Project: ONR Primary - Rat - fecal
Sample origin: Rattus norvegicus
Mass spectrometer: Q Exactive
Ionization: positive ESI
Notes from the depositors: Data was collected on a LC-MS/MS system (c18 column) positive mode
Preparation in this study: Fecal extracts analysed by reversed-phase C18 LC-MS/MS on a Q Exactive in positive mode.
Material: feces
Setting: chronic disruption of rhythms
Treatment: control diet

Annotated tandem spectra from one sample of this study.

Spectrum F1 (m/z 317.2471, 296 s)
strong (>30%): 149.133 [C11H17+ (C10H16O2 lost)] 193.122 [C12H17O2+ (C9H16 lost)] 317.248 [C21H33O2+ precursor]
medium (5-30%): 81.070 [C6H9+] 93.070 [C7H9+] 95.085 [C7H11+] 107.086 [C8H11+] 109.101 [C8H13+] 121.101 [C9H13+ (C12H20O2 lost)] 133.101 [C10H13+ (C11H20O2 lost)] 135.117 [C10H15+ (C11H18O2 lost)] 147.117 [C11H15+ (C10H18O2 lost)] 253.196 [C19H25+ (C2H8O2 lost)] 257.227 [C19H29+ (C2H4O2 lost)] 271.205 [C19H27O+ (C2H6O lost)] 281.226 [C21H29+ (2 H2O lost)] 299.200 299.236 [C21H31O+ (H2O lost)]
Assignment: The ion is C21H33O2+.

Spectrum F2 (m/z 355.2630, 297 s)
strong (>30%): 355.263 [C24H35O2+ precursor]
medium (5-30%): 81.070 [C6H9+] 95.086 [C7H11+] 105.070 [C8H9+] 107.086 [C8H11+] 119.086 [C9H11+] 133.101 [C10H13+] 145.101 [C11H13+] 147.117 [C11H15+] 159.117 [C12H15+ (C12H20O2 lost)] 161.133 [C12H17+ (C12H18O2 lost)] 185.133 [C14H17+ (C10H18O2 lost)] 199.148 [C15H19+ (C9H16O2 lost)] 213.164 [C16H21+ (C8H14O2 lost)] 227.179 [C17H23+ (C7H12O2 lost)] 245.153 [C16H21O2+ (C8H14 lost)] 319.242 [C24H31+ (2 H2O lost)] 337.252 [C24H33O+ (H2O lost)]
Assignment: The ion is C24H35O2+. Class: Steroids and steroid derivatives.

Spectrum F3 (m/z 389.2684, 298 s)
strong (>30%): 147.117 [C11H15+] 193.122 [C12H17O2+ (C12H20O2 lost)] 389.269 [C24H37O4+ precursor]
medium (5-30%): 81.070 [C6H9+] 95.085 [C7H11+] 105.070 [C8H9+] 107.085 [C8H11+] 119.086 [C9H11+] 121.101 [C9H13+] 133.101 [C10H13+] 135.117 [C10H15+] 165.128 [C11H17O+] 175.112 [C12H15O+] 177.127 [C12H17O+] 181.122 [C11H17O2+] 335.239 [C24H31O+ (3 H2O lost)] 353.247 [C24H33O2+ (2 H2O lost)] 371.260 [C24H35O3+ (H2O lost)]
Assignment: Level 3: related to the [M+H-2H2O]+ ion of Muricholic acid, CC(CCC(=O)O)C1CCC2C3C(O)C(O)C4CC(O)CCC4(C)C3CCC12C, with +O (+15.9949 Da). (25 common, 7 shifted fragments) That gives C24H37O4+. The formula is firmer than the structure.

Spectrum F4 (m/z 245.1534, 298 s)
strong (>30%): 149.096 [C10H13O+ (C6H8O lost)] 201.127 [C14H17O+ (C2H4O lost)] 203.143 [C14H19O+ (C2H2O lost)] 227.143 [C16H19O+ (H2O lost)] 245.154 [C16H21O2+ precursor]
medium (5-30%): 81.070 [C6H9+ (C10H12O2 lost)] 189.128 [C13H17O+ (C3H4O lost)] 202.132
weak (<5%): 150.100 165.091 175.112 185.133 187.112 188.120 199.148 212.120
Assignment: The ion is C16H21O2+. Class: Benzopyrans.

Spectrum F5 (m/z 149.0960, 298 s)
strong (>30%): 149.096 [C10H13O+ precursor]
medium (5-30%): 79.054 [C6H7+ (C4H6O lost)] 93.070 [C7H9+ (C3H4O lost)] 105.070 [C8H9+ (C2H4O lost)] 121.028 121.101 [C9H13+ (CO lost)]
weak (<5%): 65.039 [C5H5+ (C5H8O lost)] 81.070 [C6H9+ (C4H4O lost)] 91.054 [C7H7+ (C3H6O lost)] 103.054 107.085 [C8H11+ (C2H2O lost)] 108.044 119.086 [C9H11+ (CH2O lost)] 123.081 [C8H11O+ (C2H2 lost)] 131.085
Assignment: The ion is C10H13O+.

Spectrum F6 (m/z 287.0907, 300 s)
strong (>30%): 147.044 [C9H7O2+ (C7H8O3 lost)] 167.034 [C8H7O4+ (C8H8O lost)] 287.091 [C16H15O5+ precursor]
medium (5-30%): 119.049 [C8H7O+ (C8H8O4 lost)] 185.045
weak (<5%): 107.049 [C7H7O+ (C9H8O4 lost)] 123.044 [C7H7O2+ (C9H8O3 lost)] 148.047 165.055 [C9H9O3+ (C7H6O2 lost)] 168.037
Assignment: [M+H]+ of Sakuranetin (C16H14O5); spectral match. COc1cc(O)c2c(c1)OC(c1ccc(O)cc1)CC2=O. Class: Phenylpropanoids and polyketides > Flavonoids.

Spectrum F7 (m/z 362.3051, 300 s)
strong (>30%): 91.054 [C7H7+] 362.306 [C23H40NO2+ precursor]
medium (5-30%): 58.066 [C3H8N+] 270.242 [C16H32NO2+ (C7H8 lost)]
weak (<5%): 69.070 97.115
Assignment: The ion is C23H40NO2+. Class: Benzene and substituted derivatives.

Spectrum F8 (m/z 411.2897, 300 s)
strong (>30%): 107.049 [C7H7O+] 411.289 [C27H39O3+ precursor]
medium (5-30%): 81.070 [C6H9+] 95.085 [C7H11+] 107.086 [C8H11+] 113.097 [C7H13O+] 119.086 [C9H11+] 121.101 [C9H13+] 133.101 [C10H13+] 141.055 [C7H9O3+] 145.101 [C11H13+] 147.117 [C11H15+] 159.116 [C12H15+] 175.112 [C12H15O+] 181.049 193.050 287.091 393.279 [C27H37O2+ (H2O lost)]
Assignment: The ion is C27H39O3+. Class: Steroids and steroid derivatives.

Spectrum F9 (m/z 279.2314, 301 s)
strong (>30%): 67.055 [C5H7+] 81.070 [C6H9+ (C12H22O2 lost)] 95.086 [C7H11+ (C11H20O2 lost)] 109.101 [C8H13+ (C10H18O2 lost)]
medium (5-30%): 69.070 [C5H9+] 80.948 83.086 [C6H11+ (C12H20O2 lost)] 93.070 [C7H9+ (C11H22O2 lost)] 121.101 [C9H13+ (C9H18O2 lost)] 123.117 [C9H15+ (C9H16O2 lost)] 137.133 [C10H17+ (C8H14O2 lost)] 159.117 173.135 201.165 [C15H21+ (C3H10O2 lost)] 219.057 279.232 [C18H31O2+ precursor]
weak (<5%): 55.074
Assignment: The ion is C18H31O2+. Class: Fatty Acyls.

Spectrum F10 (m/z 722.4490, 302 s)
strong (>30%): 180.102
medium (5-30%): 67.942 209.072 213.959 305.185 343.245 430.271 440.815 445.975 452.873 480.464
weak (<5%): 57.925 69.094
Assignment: Unassigned.

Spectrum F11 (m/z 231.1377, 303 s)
strong (>30%): 93.070 [C7H9+ (C8H10O2 lost)] 189.091 [C12H13O2+ (C3H6 lost)] 216.115 [C14H16O2+•] 231.138 [C15H19O2+ precursor]
medium (5-30%): 57.034 [C3H5O+ (C12H14O lost)] 139.076 [C8H11O2+ (C7H8 lost)] 161.097 [C11H13O+ (C4H6O lost)] 165.091 [C10H13O2+ (C5H6 lost)] 175.075 [C11H11O2+ (C4H8 lost)] 175.112 [C12H15O+ (C3H4O lost)] 185.133 [C14H17+ (CH2O2 lost)] 187.113 [C13H15O+ (C2H4O lost)] 189.127 [C13H17O+ (C2H2O lost)] 190.098 [C12H14O2+•] 202.099 [C13H14O2+•] 203.106 203.143 [C14H19O+ (CO lost)] 213.128 [C15H17O+ (H2O lost)]
Assignment: The ion is C15H19O2+.

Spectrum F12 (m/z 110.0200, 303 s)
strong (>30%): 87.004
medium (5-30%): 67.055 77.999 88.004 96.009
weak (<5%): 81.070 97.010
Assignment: No confident match or formula.

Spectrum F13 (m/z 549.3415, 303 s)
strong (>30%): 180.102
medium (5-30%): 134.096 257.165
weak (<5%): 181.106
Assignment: No annotation.

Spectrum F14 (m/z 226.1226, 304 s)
strong (>30%): 91.054 [C7H7+ (C8H9NO lost)]
medium (5-30%): 90.977 148.075 [C9H10NO+ (C6H6 lost)] 181.101 [C14H13+ (CH3NO lost)] 226.123 [C15H16NO+ precursor]
weak (<5%): 92.058 117.070
Assignment: The ion is C15H16NO+.

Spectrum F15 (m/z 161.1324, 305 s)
strong (>30%): 105.070 [C8H9+ (C4H8 lost)] 119.086 [C9H11+ (C3H6 lost)] 133.101 [C10H13+ (C2H4 lost)] 161.133 [C12H17+ precursor]
medium (5-30%): 67.055 [C5H7+ (C7H10 lost)] 79.054 [C6H7+ (C6H10 lost)] 81.070 [C6H9+ (C6H8 lost)] 91.054 [C7H7+ (C5H10 lost)] 93.070 [C7H9+ (C5H8 lost)] 95.085 [C7H11+ (C5H6 lost)]
weak (<5%): 55.055 [C4H7+ (C8H10 lost)] 69.070 [C5H9+ (C7H8 lost)] 106.073 107.086 [C8H11+ (C4H6 lost)] 117.070 [C9H9+ (C3H8 lost)] 120.089 133.065
Assignment: The ion is C12H17+.

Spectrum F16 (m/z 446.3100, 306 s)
strong (>30%): 75.027 [C3H7S+] 428.298 [C27H42NOS+ (H2O lost)]
medium (5-30%): 81.070 [C6H9+] 92.053 [C3H10NS+] 107.086 [C8H11+] 109.101 121.101 [C9H13+] 133.101 [C10H13+] 159.117 [C12H15+] 174.095 [C8H16NOS+] 199.148 [C15H19+] 209.133 [C16H17+] 213.165 [C16H21+] 227.143 [C16H19O+] 319.242 [C24H31+ (C3H13NO2S lost)] 337.253 [C24H33O+ (C3H11NOS lost)] 429.300 446.306 [C27H44NO2S+ precursor]
Assignment: Level 3: related to the [M+H-2H2O]+ ion of Met-bMCA, CSCCC(NC(=O)CCC(C)C1CCC2C3C(O)C(O)C4CC(O)CCC4(C)C3CCC12C)C(=O)O, with -C2H2O2 (-58.0055 Da). (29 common, 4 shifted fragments) Ion formula C27H44NO2S+. Treat the relationship as a lead only.

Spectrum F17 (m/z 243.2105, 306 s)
strong (>30%): 243.211 [C18H27+ precursor]
medium (5-30%): 81.070 [C6H9+ (C12H18 lost)] 93.070 [C7H9+ (C11H18 lost)] 95.086 [C7H11+ (C11H16 lost)] 105.070 [C8H9+ (C10H18 lost)] 107.086 [C8H11+ (C10H16 lost)] 109.101 [C8H13+ (C10H14 lost)] 119.086 [C9H11+ (C9H16 lost)] 121.101 [C9H13+ (C9H14 lost)] 133.101 [C10H13+ (C8H14 lost)] 135.117 [C10H15+ (C8H12 lost)] 147.117 [C11H15+ (C7H12 lost)] 149.133 [C11H17+ (C7H10 lost)] 159.117 [C12H15+ (C6H12 lost)] 161.133 [C12H17+ (C6H10 lost)] 173.133 [C13H17+ (C5H10 lost)] 187.148 [C14H19+ (C4H8 lost)] 201.164 [C15H21+ (C3H6 lost)]
Assignment: The ion is C18H27+.

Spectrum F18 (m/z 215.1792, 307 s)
strong (>30%): 215.180 [C16H23+ precursor]
medium (5-30%): 81.070 [C6H9+ (C10H14 lost)] 95.086 [C7H11+ (C9H12 lost)] 105.070 [C8H9+ (C8H14 lost)] 107.086 [C8H11+ (C8H12 lost)] 119.086 [C9H11+ (C7H12 lost)] 121.101 [C9H13+ (C7H10 lost)] 133.101 [C10H13+ (C6H10 lost)] 145.101 [C11H13+ (C5H10 lost)] 159.117 [C12H15+ (C4H8 lost)] 173.133 [C13H17+ (C3H6 lost)]
weak (<5%): 93.070 [C7H9+ (C9H14 lost)] 109.101 [C8H13+ (C8H10 lost)] 131.086 [C10H11+ (C6H12 lost)] 135.117 [C10H15+ (C6H8 lost)] 147.117 [C11H15+ (C5H8 lost)] 187.148 [C14H19+ (C2H4 lost)] 197.133
Assignment: The ion is C16H23+. Possibly formed in the source.

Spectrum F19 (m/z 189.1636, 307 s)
strong (>30%): 189.164 [C14H21+ precursor]
medium (5-30%): 81.070 [C6H9+ (C8H12 lost)] 93.070 [C7H9+ (C7H12 lost)] 95.086 [C7H11+ (C7H10 lost)] 105.070 [C8H9+ (C6H12 lost)] 107.086 [C8H11+ (C6H10 lost)] 109.101 [C8H13+ (C6H8 lost)] 119.086 [C9H11+ (C5H10 lost)] 121.101 [C9H13+ (C5H8 lost)] 133.101 [C10H13+ (C4H8 lost)] 147.117 [C11H15+ (C3H6 lost)] 161.133 [C12H17+ (C2H4 lost)]
weak (<5%): 67.055 [C5H7+ (C9H14 lost)] 79.055 [C6H7+ (C8H14 lost)] 91.054 [C7H7+ (C7H14 lost)] 134.105 145.101 [C11H13+ (C3H8 lost)] 171.117
Assignment: The ion is C14H21+.

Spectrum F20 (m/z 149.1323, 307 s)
strong (>30%): 93.070 [C7H9+ (C4H8 lost)] 107.086 [C8H11+ (C3H6 lost)] 149.133 [C11H17+ precursor]
medium (5-30%): 67.055 [C5H7+ (C6H10 lost)] 69.070 [C5H9+ (C6H8 lost)] 79.054 [C6H7+ (C5H10 lost)] 81.070 [C6H9+ (C5H8 lost)] 121.101 [C9H13+ (C2H4 lost)]
weak (<5%): 55.055 [C4H7+ (C7H10 lost)] 82.073 83.086 [C6H11+ (C5H6 lost)] 91.054 [C7H7+ (C4H10 lost)] 94.073 95.086 [C7H11+ (C4H6 lost)] 105.070 [C8H9+ (C3H8 lost)] 106.073 108.089 122.105
Assignment: The ion is C11H17+. Possibly formed in the source.

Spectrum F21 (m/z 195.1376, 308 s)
strong (>30%): 81.070 [C6H9+ (C6H10O2 lost)] 135.117 [C10H15+ (C2H4O2 lost)] 177.128 [C12H17O+ (H2O lost)]
medium (5-30%): 58.066 71.952 79.055 [C6H7+ (C6H12O2 lost)] 93.070 [C7H9+ (C5H10O2 lost)] 95.086 [C7H11+ (C5H8O2 lost)] 101.060 [C5H9O2+ (C7H10 lost)] 107.086 [C8H11+ (C4H8O2 lost)] 113.964 121.101 [C9H13+ (C3H6O2 lost)] 131.974 133.101 [C10H13+ (C2H6O2 lost)] 135.044 149.133 [C11H17+ (CH2O2 lost)] 159.117 [C12H15+ (2 H2O lost)] 195.138 [C12H19O2+ precursor]
Assignment: The ion is C12H19O2+. Class: Lactones.

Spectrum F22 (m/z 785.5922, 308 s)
strong (>30%): 357.279 [C24H37O2+]
medium (5-30%): 81.070 [C6H9+] 133.101 [C10H13+] 135.117 [C10H15+] 149.133 [C11H17+] 161.133 [C12H17+] 175.148 [C13H19+] 181.122 [C11H17O2+] 189.164 [C14H21+] 215.179 [C16H23+] 221.154 [C14H21O2+] 275.200 [C18H27O2+] 358.282
weak (<5%): 121.101 [C9H13+] 147.117 [C11H15+] 195.138 [C12H19O2+] 203.180 [C15H23+] 339.270 [C24H35O+]
Assignment: The ion is C48H81O8+. Class: Steroids and steroid derivatives.
Possible structures for C24H40O4 [2M+H]+ (probability): Hyodeoxycholic acid, CC(CCC(=O)O)C1CCC2C3CC(O)C4CC(O)CCC4(C)C3CCC12C (0.30); ChenoDeoxyCholic acid, CC(CCC(=O)O)C1CCC2C3C(O)CC4CC(O)CCC4(C)C3CCC12C (0.12); CC(CCC(=O)O)C1CCC2C3CCC4CC(O)CCC4(C)C3C(O)CC12C (0.04); other (0.54)

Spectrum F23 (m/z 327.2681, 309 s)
strong (>30%): 215.180 [C16H23+ (C7H12O lost)] 309.257 [C23H33+ (H2O lost)] 327.268 [C23H35O+ precursor]
medium (5-30%): 95.086 [C7H11+] 105.070 [C8H9+] 107.086 [C8H11+] 119.085 [C9H11+] 121.101 [C9H13+] 133.101 [C10H13+ (C13H22O lost)] 145.101 [C11H13+ (C12H22O lost)] 147.117 [C11H15+ (C12H20O lost)] 149.133 [C11H17+ (C12H18O lost)] 159.117 [C12H15+ (C11H20O lost)] 161.133 [C12H17+ (C11H18O lost)] 199.148 [C15H19+ (C8H16O lost)] 201.164 [C15H21+ (C8H14O lost)] 202.084 216.183
Assignment: The ion is C23H35O+. Class: Steroids and steroid derivatives.

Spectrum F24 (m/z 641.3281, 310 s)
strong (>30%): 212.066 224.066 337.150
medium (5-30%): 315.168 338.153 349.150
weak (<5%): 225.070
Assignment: No confident match or formula.

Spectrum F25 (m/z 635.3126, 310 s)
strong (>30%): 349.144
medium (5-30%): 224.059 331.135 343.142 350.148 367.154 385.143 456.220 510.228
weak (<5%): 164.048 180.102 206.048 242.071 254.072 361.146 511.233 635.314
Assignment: Unknown.

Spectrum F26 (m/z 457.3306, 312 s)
strong (>30%): 457.331 [C29H45O4+ precursor]
medium (5-30%): 69.070 [C5H9+] 81.070 [C6H9+] 93.070 [C7H9+] 95.086 [C7H11+] 109.101 [C8H13+] 119.085 [C9H11+] 121.101 [C9H13+] 125.097 [C8H13O+] 145.101 [C11H13+] 149.096 [C10H13O+] 159.118 [C12H15+] 165.091 [C10H13O2+] 179.070 [C10H11O3+] 253.798 375.155 421.306 439.321 [C29H43O3+ (H2O lost)]
Assignment: The ion is C29H45O4+.
Possible structures for C29H44O4 [M+H]+ (probability): CC(C)=CCCC1=C2C(CC3(C)C2CC(O)C2C4(C)CCC(O)C(C)C4CCC23C)OC1=O (0.07); C=C(CCC(C)C1CCC2C3=C(C(=O)C(O)C21C)C1(C)CCC(O)C(C)C1CC3=O)C(C)C (0.03); other (0.90)

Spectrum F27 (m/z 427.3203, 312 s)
strong (>30%): 171.138 [C10H19O2+] 427.321 [C28H43O3+ precursor]
medium (5-30%): 69.070 [C5H9+] 81.070 [C6H9+] 95.086 [C7H11+] 107.086 [C8H11+] 109.101 [C8H13+] 149.097 [C10H13O+] 159.117 [C12H15+] 172.142
weak (<5%): 93.070 [C7H9+] 105.070 [C8H9+] 133.101 [C10H13+] 135.117 [C10H15+] 147.117 [C11H15+] 157.102 [C12H13+] 301.214 409.310
Assignment: Ion formula probably C28H43O3+.

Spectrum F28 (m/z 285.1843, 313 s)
strong (>30%): 109.101 [C8H13+ (C11H12O2 lost)] 131.086 [C10H11+ (C9H14O2 lost)] 133.101 [C10H13+ (C9H12O2 lost)] 239.180 [C18H23+ (CH2O2 lost)] 285.185 [C19H25O2+ precursor]
medium (5-30%): 81.070 [C6H9+] 95.086 [C7H11+ (C12H14O2 lost)] 117.070 [C9H9+ (C10H16O2 lost)] 143.086 [C11H11+ (C8H14O2 lost)] 157.101 [C12H13+ (C7H12O2 lost)] 163.076 [C10H11O2+ (C9H14 lost)] 165.018 169.101 [C13H13+ (C6H12O2 lost)] 183.029 183.117 [C14H15+ (C5H10O2 lost)] 189.091 [C12H13O2+ (C7H12 lost)] 203.107 [C13H15O2+ (C6H10 lost)] 215.107 [C14H15O2+ (C5H10 lost)]
Assignment: The ion is C19H25O2+.

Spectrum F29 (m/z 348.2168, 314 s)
strong (>30%): 203.107 [C13H15O2+ (C7H15NO2 lost)] 285.185 [C19H25O2+ (CH5NO2 lost)]
medium (5-30%): 109.101 [C8H13+] 189.092 [C12H13O2+ (C8H17NO2 lost)] 215.107 [C14H15O2+ (C6H15NO2 lost)] 239.180 [C18H23+ (C2H7NO4 lost)] 286.188 348.219 [C20H30NO4+ precursor]
weak (<5%): 95.086 147.117 157.102 163.076 204.112
Assignment: Ion C20H30NO4+, likely [M+NH4]+ of C20H26O4; structure open. Class: Prenol lipids.
Possible structures for C20H26O4 [M+NH4]+ (probability): CC(C(=O)O)c1ccc2c(c1)CCC1C(C)(C(=O)O)CCCC21C (0.36); other (0.64)
